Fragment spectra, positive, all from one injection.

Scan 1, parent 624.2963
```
69.998 = 33
70.066 = 182 [C4H8N+]
72.081 = 41 [C4H10N+]
80.110 = 31
86.096 = 62 [C5H12N+]
87.056 = 43 [C3H7N2O+]
110.072 = 146 [C5H8N3+]
129.066 = 39 [C5H9N2O2+]
129.102 = 77
136.075 = 50 [C8H10NO+]
158.158 = 39
164.069 = 43
254.113 = 43 [C10H13N7Na+]
282.142 = 67
286.213 = 38 [C14H28N3O3+]
337.149 = 399
365.143 = 314
383.154 = 44
408.183 = 125
450.840 = 44
468.204 = 40
495.252 = 56
521.270 = 157 [C22H38N6NaO7+]
529.326 = 48
597.436 = 49
624.296 = 999 [C25H43N7NaO10+ (precursor)]
```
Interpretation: Likely formula C25H43N7O10 ([M+Na]+, ion C25H43N7NaO10+). This ion alone may not settle the call. Confidence 0.91. RT 122 s.

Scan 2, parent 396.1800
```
72.081 = 85 [C4H10N+]
84.045 = 40
86.097 = 100 [C5H12N+]
102.055 = 101 [C4H8NO2+]
120.081 = 999 [C8H10N+]
121.084 = 52
131.082 = 45 [C5H11N2O2+]
136.076 = 36
186.091 = 71 [C12H12NO+]
213.087 = 75 [C9H13N2O4+]
231.097 = 74 [C9H15N2O5+]
237.124 = 42 [C12H17N2O3+]
249.124 = 231 [C13H17N2O3+]
277.118 = 104 [C14H17N2O4+]
298.101 = 60
```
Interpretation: Ion formula C15H30N3O7S+; adduct and structure open. This ion alone may not settle the call. Confidence 0.95. RT 69 s.

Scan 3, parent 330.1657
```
70.065 = 999 [C4H8N+]
72.081 = 406 [C4H10N+]
74.060 = 68 [C3H8NO+]
84.045 = 107 [C4H6NO+]
84.081 = 218 [C5H10N+]
86.097 = 524 [C5H12N+]
88.039 = 122 [C3H6NO2+]
102.055 = 78 [C4H8NO2+]
110.071 = 157 [C5H8N3+]
116.071 = 133 [C5H10NO2+]
118.086 = 41 [C5H12NO2+]
125.071 = 54 [C6H9N2O+]
129.066 = 35
129.102 = 191
130.050 = 96 [C5H8NO3+]
130.086 = 79 [C6H12NO2+]
143.118 = 77 [C7H15N2O+]
147.077 = 74 [C5H11N2O3+]
147.113 = 91 [C6H15N2O2+]
156.077 = 98 [C6H10N3O2+]
157.134 = 101 [C8H17N2O+]
161.092 = 37
167.082 = 70 [C8H11N2O2+]
175.119 = 66
183.150 = 65 [C10H19N2O+]
185.092 = 330 [C8H13N2O3+]
196.061 = 41 [C9H10NO4+]
197.129 = 52 [C10H17N2O2+]
213.087 = 149 [C9H13N2O4+]
215.139 = 332 [C10H19N2O3+]
217.082 = 81 [C8H13N2O5+]
225.124 = 89 [C11H17N2O3+]
253.118 = 55 [C12H17N2O4+ (C2H7NO2 lost)]
295.129 = 66 [C14H19N2O5+ (H2O + NH3 lost)]
312.155 = 41 [C14H22N3O5+ (H2O lost)]
330.167 = 55 [C14H24N3O6+ (precursor)]
```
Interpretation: Ion formula C14H24N3O6+; adduct and structure open. This ion alone may not settle the call. Confidence 0.92. RT 29 s.

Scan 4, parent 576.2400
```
70.065 = 222 [C4H8N+]
72.081 = 155 [C4H10N+]
84.044 = 52 [C4H6NO+]
84.081 = 178 [C5H10N+]
86.097 = 269 [C5H12N+]
101.071 = 92 [C4H9N2O+]
102.055 = 118 [C4H8NO2+]
110.071 = 999 [C5H8N3+]
129.066 = 42 [C5H9N2O2+]
129.102 = 245
130.086 = 49 [C6H12NO2+]
132.077 = 88 [C4H10N3O2+]
136.076 = 210 [C8H10NO+]
147.113 = 105 [C6H15N2O2+]
150.067 = 34
167.093 = 159 [C7H11N4O+]
171.114 = 32
181.062 = 31
185.093 = 36
195.088 = 519 [C8H11N4O2+]
200.140 = 32
201.087 = 38
201.123 = 44 [C9H17N2O3+]
203.103 = 37
229.119 = 31
235.144 = 36
248.114 = 251 [C11H14N5O2+]
266.125 = 146 [C11H16N5O3+]
395.167 = 36
576.244 = 109 [C25H34N7O9+ (precursor)]
```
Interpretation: Likely formula C25H33N7O9 ([M+H]+, ion C25H34N7O9+). Likely class: Polypeptides. Confidence 0.94. RT 28 s.
Candidates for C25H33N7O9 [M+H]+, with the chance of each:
  CC(NC(=O)CNC(=O)C(N)Cc1cnc[nH]1)C(=O)NC(CCC(=O)O)C(=O)NC(Cc1ccc(O)cc1)C(=O)O (in silico) (0.18)
  other (0.82)

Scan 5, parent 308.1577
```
56.050 = 40 [C3H6N+]
69.070 = 49 [C5H9+]
70.065 = 330 [C4H8N+]
72.081 = 186 [C4H10N+]
74.060 = 113 [C3H8NO+]
84.045 = 198 [C4H6NO+]
84.081 = 368 [C5H10N+]
86.097 = 673 [C5H12N+]
88.039 = 40 [C3H6NO2+]
98.021 = 39 [C2H5NNaO2+]
102.056 = 26
107.002 = 26
110.071 = 166 [C5H8N3+]
120.081 = 50 [C8H10N+]
129.103 = 196
130.065 = 28
130.087 = 56 [C6H12NO2+]
136.075 = 35 [C8H10NO+]
138.053 = 213 [C5H9NNaO2+]
147.113 = 39 [C6H15N2O2+]
156.078 = 39 [C6H10N3O2+]
175.119 = 46
185.092 = 28
198.889 = 25
211.105 = 719 [C8H16N2NaO3+ (C5H7NO lost)]
272.280 = 26
293.080 = 28
308.158 = 999 [C13H23N3NaO4+ (precursor)]
```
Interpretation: Likely formula C13H23N3O4 ([M+Na]+, ion C13H23N3NaO4+). Confidence 0.92. RT 115 s.

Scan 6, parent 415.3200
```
67.055 = 134 [C5H7+]
69.034 = 70
81.070 = 595 [C6H9+]
83.086 = 79 [C6H11+]
93.070 = 146 [C7H9+]
95.086 = 604 [C7H11+]
105.070 = 98 [C8H9+]
107.086 = 398 [C8H11+]
109.101 = 390 [C8H13+]
115.039 = 96
119.086 = 134 [C9H11+]
121.101 = 462 [C9H13+]
133.101 = 102 [C10H13+]
135.116 = 460 [C10H15+]
137.132 = 69
145.101 = 77 [C11H13+]
147.117 = 358 [C11H15+]
149.133 = 283 [C11H17+]
159.117 = 135 [C12H15+]
161.133 = 433 [C12H17+]
163.148 = 103 [C12H19+]
173.132 = 97 [C13H17+]
175.148 = 356 [C13H19+]
187.149 = 66 [C14H19+]
189.164 = 263 [C14H21+]
201.164 = 255 [C15H21+]
203.180 = 130 [C15H23+]
215.180 = 358 [C16H23+]
243.211 = 159 [C18H27+]
257.226 = 103 [C19H29+]
265.181 = 78 [C16H25O3+]
314.192 = 68
319.231 = 109
333.245 = 138
376.918 = 78
415.321 = 999 [C27H43O3+ (precursor)]
```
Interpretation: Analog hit: ChenoDeoxyCholic acid | CC(CCC(=O)O)C1CCC2C3C(O)CC4CC(O)CCC4(C)C3CCC12C | [M+H-2H2O]+ | delta +58.0419 | +C3H6O. Ion formula C27H43O3+. The link is tentative. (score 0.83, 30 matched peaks). RT 306 s.

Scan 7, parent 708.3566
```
56.050 = 37
70.066 = 999 [C4H8N+]
72.081 = 300 [C4H10N+]
74.060 = 45 [C3H8NO+]
84.045 = 148 [C4H6NO+]
84.081 = 194 [C5H10N+]
86.097 = 980 [C5H12N+]
87.055 = 101 [C3H7N2O+]
101.071 = 44 [C4H9N2O+]
102.055 = 105 [C4H8NO2+]
110.071 = 478 [C5H8N3+]
120.081 = 421 [C8H10N+]
129.102 = 291
130.086 = 99 [C6H12NO2+]
136.076 = 130 [C8H10NO+]
145.097 = 35
157.098 = 43 [C7H13N2O2+]
157.135 = 36
159.113 = 52 [C7H15N2O2+]
183.114 = 38
183.150 = 33
185.093 = 36
185.165 = 33
187.108 = 50 [C8H15N2O3+]
187.144 = 60 [C9H19N2O2+]
197.129 = 149 [C10H17N2O2+]
199.108 = 40 [C9H15N2O3+]
201.123 = 31
203.103 = 58 [C8H15N2O4+]
215.140 = 49 [C10H19N2O3+]
223.156 = 43 [C11H19N4O+]
251.151 = 49 [C12H19N4O2+]
268.167 = 35
593.327 = 51
680.816 = 37
708.360 = 119 [C32H50N7O11+ (precursor)]
```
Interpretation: Ion formula C32H50N7O11+; adduct and structure open. This ion alone may not settle the call. Confidence 0.95. RT 181 s.

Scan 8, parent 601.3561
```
70.066 = 898 [C4H8N+]
71.069 = 93
72.081 = 230 [C4H10N+]
74.060 = 54 [C3H8NO+]
84.045 = 65 [C4H6NO+]
84.081 = 164 [C5H10N+]
86.097 = 999 [C5H12N+]
87.100 = 83
101.071 = 45 [C4H9N2O+]
102.055 = 62 [C4H8NO2+]
110.071 = 75 [C5H8N3+]
120.081 = 67 [C8H10N+]
127.087 = 83 [C6H11N2O+]
129.102 = 239
141.102 = 213 [C7H13N2O+]
142.106 = 67
155.082 = 52 [C7H11N2O2+]
157.134 = 53 [C8H17N2O+]
169.097 = 401 [C8H13N2O2+]
170.101 = 159
183.113 = 44 [C9H15N2O2+]
199.181 = 94 [C11H23N2O+]
200.140 = 111 [C9H18N3O2+]
201.124 = 148 [C9H17N2O3+]
203.139 = 59 [C9H19N2O3+]
215.140 = 54 [C10H19N2O3+]
226.120 = 43 [C10H16N3O3+]
227.175 = 64 [C12H23N2O2+]
228.134 = 102 [C10H18N3O3+]
229.118 = 57 [C10H17N2O4+]
229.155 = 43 [C11H21N2O3+]
282.181 = 61 [C14H24N3O3+]
283.185 = 60
371.229 = 70
372.233 = 90
398.211 = 51
```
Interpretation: Best formula C27H48N6O9 as [M+H]+; not identified further. RT 177 s.

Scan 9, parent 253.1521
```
60.045 = 34 [C2H6NO+]
70.065 = 109 [C4H8N+]
72.081 = 20 [C4H10N+]
84.045 = 24 [C4H6NO+]
84.081 = 97 [C5H10N+]
86.097 = 82 [C5H12N+]
110.071 = 120
120.081 = 159 [C8H10N+]
129.102 = 54
136.076 = 90 [C8H10NO+]
140.069 = 138 [C5H11NNaO2+]
154.084 = 166 [C6H13NNaO2+ (C5H9NO lost)]
156.077 = 140
166.086 = 65 [C9H12NO2+ (C2H10NNaO lost)]
195.113 = 28
207.113 = 22
218.935 = 14
235.119 = 64
253.152 = 999 [C11H22N2NaO3+ (precursor)]
```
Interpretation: Likely formula C11H22N2O3 ([M+Na]+, ion C11H22N2NaO3+). Likely class: Carboxylic acids and derivatives. Confidence 0.90. RT 61 s.

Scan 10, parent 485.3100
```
92.127 = 58
115.037 = 278 [C3H8NaO3+]
129.103 = 54
245.287 = 56
393.261 = 570 [C21H38NaO5+ (C3H8O3 lost)]
409.186 = 74
424.691 = 62
442.066 = 55
453.951 = 63
485.311 = 999 [C24H46NaO8+ (precursor)]
```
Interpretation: Ion formula C24H46NaO8+; adduct and structure open. Confidence 0.91. RT 309 s.

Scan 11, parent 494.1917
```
56.050 = 70 [C3H6N+]
60.045 = 65 [C2H6NO+]
70.066 = 356 [C4H8N+]
72.081 = 155 [C4H10N+]
74.060 = 134 [C3H8NO+]
84.045 = 290 [C4H6NO+]
84.081 = 204 [C5H10N+]
86.097 = 105 [C5H12N+]
90.055 = 222 [C3H8NO2+]
101.071 = 54 [C4H9N2O+]
102.055 = 499 [C4H8NO2+]
104.053 = 186 [C4H10NS+]
110.072 = 395 [C5H8N3+]
113.071 = 999 [C5H9N2O+]
115.087 = 47 [C5H11N2O+]
120.081 = 229 [C8H10N+]
126.056 = 81 [C6H8NO2+]
129.103 = 286
131.082 = 147 [C5H11N2O2+]
141.066 = 115 [C6H9N2O2+]
147.113 = 65 [C6H15N2O2+]
150.058 = 247 [C5H12NO2S+]
159.077 = 437 [C6H11N2O3+]
161.074 = 520 [C6H13N2OS+]
171.076 = 146 [C7H11N2O3+]
177.087 = 116 [C6H13N2O4+]
187.072 = 208 [C7H11N2O4+]
189.070 = 404
189.086 = 68
199.071 = 136 [C8H11N2O4+]
207.080 = 69
217.082 = 126 [C8H13N2O5+]
244.165 = 47
270.109 = 55 [C11H16N3O5+]
288.119 = 206 [C11H18N3O6+]
318.112 = 48 [C12H20N3O5S+]
```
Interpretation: Likely formula C18H31N5O9S ([M+H]+, ion C18H32N5O9S+). Likely class: Polypeptides. Confidence 0.98. RT 29 s.
Candidates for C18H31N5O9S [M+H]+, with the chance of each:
  CSCCC(NC(=O)CN)C(=O)NC(CCC(=O)O)C(=O)NC(CO)C(=O)NC(C)C(=O)O (in silico) (0.17)
  other (0.83)

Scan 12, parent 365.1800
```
60.045 = 63 [C2H6NO+]
70.066 = 779 [C4H8N+]
72.081 = 392 [C4H10N+]
74.060 = 75 [C3H8NO+]
84.017 = 38
84.044 = 225 [C4H6NO+]
84.081 = 566 [C5H10N+]
86.097 = 679 [C5H12N+]
87.100 = 47
88.039 = 40 [C3H6NO2+]
102.055 = 82 [C4H8NO2+]
104.053 = 249
105.056 = 39
106.049 = 59
110.072 = 389 [C5H8N3+]
120.081 = 153 [C8H10N+]
129.102 = 317
130.050 = 56 [C5H8NO3+]
130.087 = 168 [C6H12NO2+]
136.076 = 40 [C8H10NO+]
138.055 = 234 [C7H8NO2+]
143.118 = 130 [C7H15N2O+]
147.113 = 58 [C6H15N2O2+]
156.077 = 161 [C6H10N3O2+]
157.032 = 38
157.097 = 80 [C7H13N2O2+]
159.077 = 40 [C6H11N2O3+]
169.059 = 144 [C5H10N2NaO3+]
178.134 = 42 [C10H16N3+]
191.118 = 41 [C11H15N2O+]
223.156 = 84 [C11H19N4O+]
251.152 = 122
266.111 = 473 [C10H17N3NaO4+ (C5H9NO lost)]
268.126 = 270 [C10H19N3NaO4+ (C5H7NO lost)]
269.115 = 45 [C12H17N2O5+ (C3H9N2Na lost)]
365.180 = 999 [C15H26N4NaO5+ (precursor)]
```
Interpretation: Likely formula C15H26N4O5 ([M+Na]+, ion C15H26N4NaO5+). This ion alone may not settle the call. Confidence 0.91. RT 42 s.

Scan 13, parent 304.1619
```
56.050 = 76 [C3H6N+]
60.045 = 86 [C2H6NO+]
60.056 = 166
70.065 = 854 [C4H8N+]
72.081 = 289 [C4H10N+]
74.060 = 470 [C3H8NO+]
83.061 = 47 [C4H7N2+]
84.045 = 330 [C4H6NO+]
84.081 = 328 [C5H10N+]
86.097 = 945 [C5H12N+]
100.076 = 68 [C5H10NO+]
101.071 = 218 [C4H9N2O+]
102.055 = 153 [C4H8NO2+]
110.071 = 443 [C5H8N3+]
112.087 = 129 [C5H10N3+]
113.071 = 52 [C5H9N2O+]
115.087 = 153 [C5H11N2O+]
116.071 = 417 [C5H10NO2+]
120.081 = 210 [C8H10N+]
129.102 = 361
130.086 = 190 [C6H12NO2+]
132.102 = 171 [C6H14NO2+]
136.076 = 77 [C8H10NO+]
144.081 = 92
145.097 = 999 [C6H13N2O2+]
147.113 = 149 [C6H15N2O2+]
154.061 = 54 [C6H8N3O2+]
158.092 = 152 [C6H12N3O2+]
173.092 = 528 [C7H13N2O3+]
175.119 = 920 [C6H15N4O2+]
187.144 = 251 [C9H19N2O2+]
203.140 = 84 [C9H19N2O3+]
227.103 = 80 [C10H15N2O4+ (CH7N3O lost)]
269.126 = 57
287.134 = 80
304.161 = 952 [C11H22N5O5+ (precursor)]
```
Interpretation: Formula only (level 4): C11H21N5O5, [M+H]+. RT 60 s.

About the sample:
Sample origin: Mus musculus
Mass spectrometer: Q Exactive
Material: ileum
Extract: methanol-water (1:1)
Method: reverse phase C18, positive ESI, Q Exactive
Dataset: ABX 3D Mouse Plates 1-16
Tags: 3DMouse
